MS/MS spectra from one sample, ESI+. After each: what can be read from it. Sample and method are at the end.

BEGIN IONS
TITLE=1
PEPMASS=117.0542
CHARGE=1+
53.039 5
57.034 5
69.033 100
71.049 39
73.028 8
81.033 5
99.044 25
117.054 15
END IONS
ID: Composition C5H9O3+; not identified further. Elutes at 438 s.
Peak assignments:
m/z 53.039 C4H5+
m/z 57.034 C3H5O+
m/z 69.033 C4H5O+
m/z 71.049 C4H7O+
m/z 73.028 C3H5O2+
m/z 81.033 C5H5O+
m/z 99.044 C5H7O2+
m/z 117.054 precursor

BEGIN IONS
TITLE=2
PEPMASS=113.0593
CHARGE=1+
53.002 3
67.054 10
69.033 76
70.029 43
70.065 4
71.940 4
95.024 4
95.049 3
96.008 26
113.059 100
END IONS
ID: Composition C6H9O2+; not identified further. Class: Carboxylic acids and derivatives. Elutes at 446 s.
Peak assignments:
m/z 53.002 C3HO+
m/z 67.054 C5H7+
m/z 69.033 C4H5O+
m/z 95.049 C6H7O+
m/z 113.059 precursor
Possible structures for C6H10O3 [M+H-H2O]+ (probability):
(Hydroxyethyl)methacrylate, C=C(C)C(=O)OCCO 0.49
something else 0.51

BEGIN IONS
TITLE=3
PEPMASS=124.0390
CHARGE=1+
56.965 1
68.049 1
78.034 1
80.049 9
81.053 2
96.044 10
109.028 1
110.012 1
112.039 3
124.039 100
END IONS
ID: Composition C6H6NO2+; not identified further. Class: Pyridines and derivatives. Elutes at 443 s.
Peak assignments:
m/z 68.049 C4H6N+
m/z 78.034 C5H4N+
m/z 80.049 C5H6N+
m/z 96.044 C5H6NO+
m/z 124.039 precursor

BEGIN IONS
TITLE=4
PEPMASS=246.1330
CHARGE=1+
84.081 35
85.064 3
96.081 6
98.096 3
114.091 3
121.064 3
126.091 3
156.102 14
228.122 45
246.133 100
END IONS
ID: Composition C11H20NO5+; not identified further. Elutes at 434 s.
Peak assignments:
m/z 84.081 C5H10N+
m/z 85.064 C5H9O+
m/z 96.081 C6H10N+
m/z 98.096 C6H12N+
m/z 114.091 C6H12NO+
m/z 121.064 C8H9O+
m/z 126.091 C7H12NO+
m/z 156.102 C8H14NO2+
m/z 228.122 C11H18NO4+
m/z 246.133 precursor

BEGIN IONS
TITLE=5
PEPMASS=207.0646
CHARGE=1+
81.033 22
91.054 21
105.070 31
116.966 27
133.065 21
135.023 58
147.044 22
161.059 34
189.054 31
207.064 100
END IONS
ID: Composition C11H11O4+; not identified further. Elutes at 450 s.
Peak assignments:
m/z 81.033 C5H5O+
m/z 91.054 C7H7+
m/z 105.070 C8H9+
m/z 133.065 C9H9O+
m/z 147.044 C9H7O2+
m/z 161.059 C10H9O2+
m/z 189.054 C11H9O3+
m/z 207.064 precursor

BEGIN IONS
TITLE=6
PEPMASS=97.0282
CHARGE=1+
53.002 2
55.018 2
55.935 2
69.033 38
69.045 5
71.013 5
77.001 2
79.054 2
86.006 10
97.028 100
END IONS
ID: Composition C5H5O2+; not identified further. Possibly formed in the source. Elutes at 449 s.
Peak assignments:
m/z 53.002 C3HO+
m/z 55.018 C3H3O+
m/z 69.033 C4H5O+
m/z 71.013 C3H3O2+
m/z 97.028 precursor

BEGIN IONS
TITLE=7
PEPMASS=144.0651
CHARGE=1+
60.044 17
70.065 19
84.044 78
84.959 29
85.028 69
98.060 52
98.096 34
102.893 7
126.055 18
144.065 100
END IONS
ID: Composition C6H10NO3+; not identified further. Elutes at 448 s.
Peak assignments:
m/z 60.044 C2H6NO+
m/z 70.065 C4H8N+
m/z 84.044 C4H6NO+
m/z 85.028 C4H5O2+
m/z 98.060 C5H8NO+
m/z 126.055 C6H8NO2+
m/z 144.065 precursor

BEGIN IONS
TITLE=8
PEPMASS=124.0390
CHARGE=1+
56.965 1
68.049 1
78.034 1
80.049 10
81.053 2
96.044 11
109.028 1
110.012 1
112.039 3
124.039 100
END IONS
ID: Composition C6H6NO2+; not identified further. Class: Pyridines and derivatives. Elutes at 432 s.
Peak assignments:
m/z 68.049 C4H6N+
m/z 78.034 C5H4N+
m/z 80.049 C5H6N+
m/z 96.044 C5H6NO+
m/z 124.039 precursor

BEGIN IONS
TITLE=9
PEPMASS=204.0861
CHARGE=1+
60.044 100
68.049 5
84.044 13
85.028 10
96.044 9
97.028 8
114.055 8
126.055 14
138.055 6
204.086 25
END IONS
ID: Composition C8H14NO5+; not identified further. Elutes at 435 s.
Peak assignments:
m/z 60.044 C2H6NO+
m/z 68.049 C4H6N+
m/z 84.044 C4H6NO+
m/z 85.028 C4H5O2+
m/z 96.044 C5H6NO+
m/z 97.028 C5H5O2+
m/z 114.055 C5H8NO2+
m/z 126.055 C6H8NO2+
m/z 138.055 C7H8NO2+
m/z 204.086 precursor
Possible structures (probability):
N-Acetyl-glucopyranosylamine, CC(=O)NC1OC(CO)C(O)C(O)C1O as [M+H-H2O]+ 0.08
CC1=NC2C(O1)OC(CO)C(O)C2O as [M+H]+ 0.03
CC(=O)NC1C2OCC(O2)C(O)C1O as [M+H]+ 0.03
something else 0.86

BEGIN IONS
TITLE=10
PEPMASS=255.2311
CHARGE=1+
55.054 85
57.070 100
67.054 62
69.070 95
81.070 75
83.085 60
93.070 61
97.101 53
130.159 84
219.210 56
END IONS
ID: Composition C16H31O2+; not identified further. Class: Fatty Acyls. Elutes at 439 s.
Peak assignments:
m/z 55.054 C4H7+
m/z 57.070 C4H9+
m/z 67.054 C5H7+
m/z 69.070 C5H9+
m/z 81.070 C6H9+
m/z 83.085 C6H11+
m/z 93.070 C7H9+
m/z 97.101 C7H13+
m/z 219.210 C16H27+

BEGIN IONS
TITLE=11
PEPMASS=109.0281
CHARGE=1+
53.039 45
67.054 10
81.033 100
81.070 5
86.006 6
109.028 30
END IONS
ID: Composition C6H5O2+; not identified further. Elutes at 430 s.
Peak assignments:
m/z 53.039 C4H5+
m/z 81.033 C5H5O+
m/z 109.028 precursor

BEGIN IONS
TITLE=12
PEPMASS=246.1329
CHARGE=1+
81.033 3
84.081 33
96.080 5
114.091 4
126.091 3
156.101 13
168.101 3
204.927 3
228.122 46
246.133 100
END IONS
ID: Composition C11H20NO5+; not identified further. Elutes at 445 s.
Peak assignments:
m/z 81.033 C5H5O+
m/z 84.081 C5H10N+
m/z 96.080 C6H10N+
m/z 114.091 C6H12NO+
m/z 126.091 C7H12NO+
m/z 156.101 C8H14NO2+
m/z 168.101 C9H14NO2+
m/z 228.122 C11H18NO4+
m/z 246.133 precursor

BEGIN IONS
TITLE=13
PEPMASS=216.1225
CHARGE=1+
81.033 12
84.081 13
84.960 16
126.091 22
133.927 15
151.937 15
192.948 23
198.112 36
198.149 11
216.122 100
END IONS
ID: Composition C10H18NO4+; not identified further. Elutes at 442 s.
Peak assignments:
m/z 81.033 C5H5O+
m/z 84.081 C5H10N+
m/z 126.091 C7H12NO+
m/z 198.112 C10H16NO3+
m/z 216.122 precursor

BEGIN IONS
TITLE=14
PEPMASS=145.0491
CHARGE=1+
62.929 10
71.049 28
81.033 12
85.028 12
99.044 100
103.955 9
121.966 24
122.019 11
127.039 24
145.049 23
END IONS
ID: Composition C6H9O4+; not identified further. Elutes at 437 s.
Peak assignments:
m/z 71.049 C4H7O+
m/z 81.033 C5H5O+
m/z 85.028 C4H5O2+
m/z 99.044 C5H7O2+
m/z 127.039 C6H7O3+
m/z 145.049 precursor

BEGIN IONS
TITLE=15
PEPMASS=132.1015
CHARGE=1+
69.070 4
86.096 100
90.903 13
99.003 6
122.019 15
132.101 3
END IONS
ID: Likely formula C6H13NO2 ([M+H]+, ion C6H14NO2+). Elutes at 443 s.
Peak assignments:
m/z 69.070 C5H9+
m/z 86.096 C5H12N+
m/z 132.101 precursor
Possible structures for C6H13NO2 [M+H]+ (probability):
Leucine, CC(C)CC(N)C(=O)O 0.15
Isoleucine, CCC(C)C(N)C(=O)O 0.13
Norleucine, CCCCC(N)C(=O)O 0.03
something else 0.69

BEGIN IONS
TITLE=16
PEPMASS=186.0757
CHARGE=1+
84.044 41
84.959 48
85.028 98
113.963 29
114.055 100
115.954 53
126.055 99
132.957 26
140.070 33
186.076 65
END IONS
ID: Composition C8H12NO4+; not identified further. Elutes at 441 s.
Peak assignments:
m/z 84.044 C4H6NO+
m/z 85.028 C4H5O2+
m/z 114.055 C5H8NO2+
m/z 126.055 C6H8NO2+
m/z 140.070 C7H10NO2+
m/z 186.076 precursor

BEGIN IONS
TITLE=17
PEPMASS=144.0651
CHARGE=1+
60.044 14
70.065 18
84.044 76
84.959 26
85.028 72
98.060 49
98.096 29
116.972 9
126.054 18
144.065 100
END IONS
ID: Composition C6H10NO3+; not identified further. Elutes at 436 s.
Peak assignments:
m/z 60.044 C2H6NO+
m/z 70.065 C4H8N+
m/z 84.044 C4H6NO+
m/z 85.028 C4H5O2+
m/z 98.060 C5H8NO+
m/z 126.054 C6H8NO2+
m/z 144.065 precursor

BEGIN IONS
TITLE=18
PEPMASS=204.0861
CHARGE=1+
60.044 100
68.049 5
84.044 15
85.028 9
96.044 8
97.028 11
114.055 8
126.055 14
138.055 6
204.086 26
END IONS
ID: Composition C8H14NO5+; not identified further. Class: Organooxygen compounds. Elutes at 445 s.
Peak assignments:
m/z 60.044 C2H6NO+
m/z 68.049 C4H6N+
m/z 84.044 C4H6NO+
m/z 85.028 C4H5O2+
m/z 96.044 C5H6NO+
m/z 97.028 C5H5O2+
m/z 114.055 C5H8NO2+
m/z 126.055 C6H8NO2+
m/z 138.055 C7H8NO2+
m/z 204.086 precursor

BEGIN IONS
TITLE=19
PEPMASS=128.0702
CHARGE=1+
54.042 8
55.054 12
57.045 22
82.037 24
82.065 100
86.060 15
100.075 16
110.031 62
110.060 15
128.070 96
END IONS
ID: Composition C6H10NO2+; not identified further. Elutes at 438 s.
Peak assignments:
m/z 55.054 C4H7+
m/z 82.065 C5H8N+
m/z 86.060 C4H8NO+
m/z 100.075 C5H10NO+
m/z 110.060 C6H8NO+
m/z 128.070 precursor

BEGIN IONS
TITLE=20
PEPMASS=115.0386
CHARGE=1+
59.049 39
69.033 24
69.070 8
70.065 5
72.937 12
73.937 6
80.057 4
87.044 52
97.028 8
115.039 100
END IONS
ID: Composition C5H7O3+; not identified further. Possibly formed in the source. Elutes at 442 s.
Peak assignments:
m/z 59.049 C3H7O+
m/z 69.033 C4H5O+
m/z 87.044 C4H7O2+
m/z 97.028 C5H5O2+
m/z 115.039 precursor

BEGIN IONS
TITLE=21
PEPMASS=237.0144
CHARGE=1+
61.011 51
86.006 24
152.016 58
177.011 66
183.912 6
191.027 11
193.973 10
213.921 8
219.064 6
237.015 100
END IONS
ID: Likely formula C10H8N2OS2 ([M+H]+, ion C10H9N2OS2+). Class: Benzothiazoles. Elutes at 434 s.
Peak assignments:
m/z 61.011 C2H5S+
m/z 86.006 C3H4NS+
m/z 152.016 C7H6NOS+
m/z 177.011 C8H5N2OS+
m/z 191.027 C9H7N2OS+
m/z 237.015 precursor
Possible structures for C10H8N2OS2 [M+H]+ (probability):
2-(4,5-dihydro-1,3-thiazol-2-yl)-1,3-benzothiazol-6-ol, Oc1ccc2nc(C3=NCCS3)sc2c1 0.23
2-(4,5-dihydro-1,3-thiazol-2-yl)-1,2-benzothiazol-3-one, O=c1c2ccccc2sn1C1=NCCS1 0.13
something else 0.64

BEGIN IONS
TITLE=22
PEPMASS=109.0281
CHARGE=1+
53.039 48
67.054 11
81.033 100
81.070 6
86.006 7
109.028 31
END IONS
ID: Composition C6H5O2+; not identified further. Elutes at 443 s.
Peak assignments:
m/z 53.039 C4H5+
m/z 81.033 C5H5O+
m/z 109.028 precursor

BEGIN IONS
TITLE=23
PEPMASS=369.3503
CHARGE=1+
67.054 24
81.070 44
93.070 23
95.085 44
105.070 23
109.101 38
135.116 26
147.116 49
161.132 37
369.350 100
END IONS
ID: Composition C27H45+; not identified further. Class: Steroids and steroid derivatives. Elutes at 448 s.
Peak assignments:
m/z 67.054 C5H7+
m/z 81.070 C6H9+
m/z 93.070 C7H9+
m/z 95.085 C7H11+
m/z 105.070 C8H9+
m/z 109.101 C8H13+
m/z 135.116 C10H15+
m/z 147.116 C11H15+
m/z 161.132 C12H17+
m/z 369.350 precursor

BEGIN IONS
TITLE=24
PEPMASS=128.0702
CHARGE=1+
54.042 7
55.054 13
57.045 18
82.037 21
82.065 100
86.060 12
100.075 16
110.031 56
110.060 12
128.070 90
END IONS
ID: Composition C6H10NO2+; not identified further. Elutes at 449 s.
Peak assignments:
m/z 55.054 C4H7+
m/z 82.065 C5H8N+
m/z 86.060 C4H8NO+
m/z 100.075 C5H10NO+
m/z 110.060 C6H8NO+
m/z 128.070 precursor

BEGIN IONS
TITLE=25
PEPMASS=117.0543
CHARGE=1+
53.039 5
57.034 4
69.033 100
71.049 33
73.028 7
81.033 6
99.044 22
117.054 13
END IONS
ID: Composition C5H9O3+; not identified further. Elutes at 449 s.
Peak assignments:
m/z 53.039 C4H5+
m/z 57.034 C3H5O+
m/z 69.033 C4H5O+
m/z 71.049 C4H7O+
m/z 73.028 C3H5O2+
m/z 81.033 C5H5O+
m/z 99.044 C5H7O2+
m/z 117.054 precursor

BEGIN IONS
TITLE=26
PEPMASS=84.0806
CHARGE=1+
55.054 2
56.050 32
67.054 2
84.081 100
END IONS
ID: Composition C5H10N+; not identified further. Elutes at 432 s.
Peak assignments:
m/z 55.054 C4H7+
m/z 56.050 C3H6N+
m/z 67.054 C5H7+
m/z 84.081 precursor

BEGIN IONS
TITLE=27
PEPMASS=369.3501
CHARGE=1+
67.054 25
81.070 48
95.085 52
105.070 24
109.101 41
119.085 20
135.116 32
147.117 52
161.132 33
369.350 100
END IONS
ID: Composition C27H45+; not identified further. Class: Steroids and steroid derivatives. Elutes at 438 s.
Peak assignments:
m/z 67.054 C5H7+
m/z 81.070 C6H9+
m/z 95.085 C7H11+
m/z 105.070 C8H9+
m/z 109.101 C8H13+
m/z 119.085 C9H11+
m/z 135.116 C10H15+
m/z 147.117 C11H15+
m/z 161.132 C12H17+
m/z 369.350 precursor

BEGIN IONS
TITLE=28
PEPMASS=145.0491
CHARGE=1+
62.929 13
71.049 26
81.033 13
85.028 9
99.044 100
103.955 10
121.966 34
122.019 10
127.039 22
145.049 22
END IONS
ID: Composition C6H9O4+; not identified further. Possibly formed in the source. Elutes at 448 s.
Peak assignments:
m/z 71.049 C4H7O+
m/z 81.033 C5H5O+
m/z 85.028 C4H5O2+
m/z 99.044 C5H7O2+
m/z 127.039 C6H7O3+
m/z 145.049 precursor

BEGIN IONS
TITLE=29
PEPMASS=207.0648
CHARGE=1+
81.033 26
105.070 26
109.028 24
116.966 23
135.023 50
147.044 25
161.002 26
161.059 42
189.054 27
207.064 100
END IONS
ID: Composition C11H11O4+; not identified further. Elutes at 439 s.
Peak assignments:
m/z 81.033 C5H5O+
m/z 105.070 C8H9+
m/z 109.028 C6H5O2+
m/z 147.044 C9H7O2+
m/z 161.059 C10H9O2+
m/z 189.054 C11H9O3+
m/z 207.064 precursor

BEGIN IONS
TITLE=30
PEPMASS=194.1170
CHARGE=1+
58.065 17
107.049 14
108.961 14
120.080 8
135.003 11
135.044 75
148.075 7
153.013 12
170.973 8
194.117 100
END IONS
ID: Composition C11H16NO2+; not identified further. Elutes at 450 s.
Peak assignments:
m/z 58.065 C3H8N+
m/z 107.049 C7H7O+
m/z 120.080 C8H10N+
m/z 135.044 C8H7O2+
m/z 148.075 C9H10NO+
m/z 194.117 precursor

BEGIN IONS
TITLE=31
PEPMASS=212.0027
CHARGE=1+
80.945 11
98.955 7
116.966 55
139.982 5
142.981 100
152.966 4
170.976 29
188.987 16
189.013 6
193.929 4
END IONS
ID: No confident match or formula. Elutes at 447 s.

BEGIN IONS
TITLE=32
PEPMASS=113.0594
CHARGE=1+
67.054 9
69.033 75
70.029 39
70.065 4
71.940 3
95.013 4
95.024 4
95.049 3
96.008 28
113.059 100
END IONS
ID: Composition C6H9O2+; not identified further. Class: Carboxylic acids and derivatives. Elutes at 435 s.
Peak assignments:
m/z 67.054 C5H7+
m/z 69.033 C4H5O+
m/z 95.049 C6H7O+
m/z 113.059 precursor
Possible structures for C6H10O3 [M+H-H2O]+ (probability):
(Hydroxyethyl)methacrylate, C=C(C)C(=O)OCCO 0.49
something else 0.51

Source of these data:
Organism: Mus musculus
Mass spectrometer: Q Exactive
Study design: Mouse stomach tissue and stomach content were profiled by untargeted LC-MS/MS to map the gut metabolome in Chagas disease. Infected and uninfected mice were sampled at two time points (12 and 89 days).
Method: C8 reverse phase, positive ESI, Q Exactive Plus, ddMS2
Material: stomach tissue
Project: Mice GIMap Stomach Positive
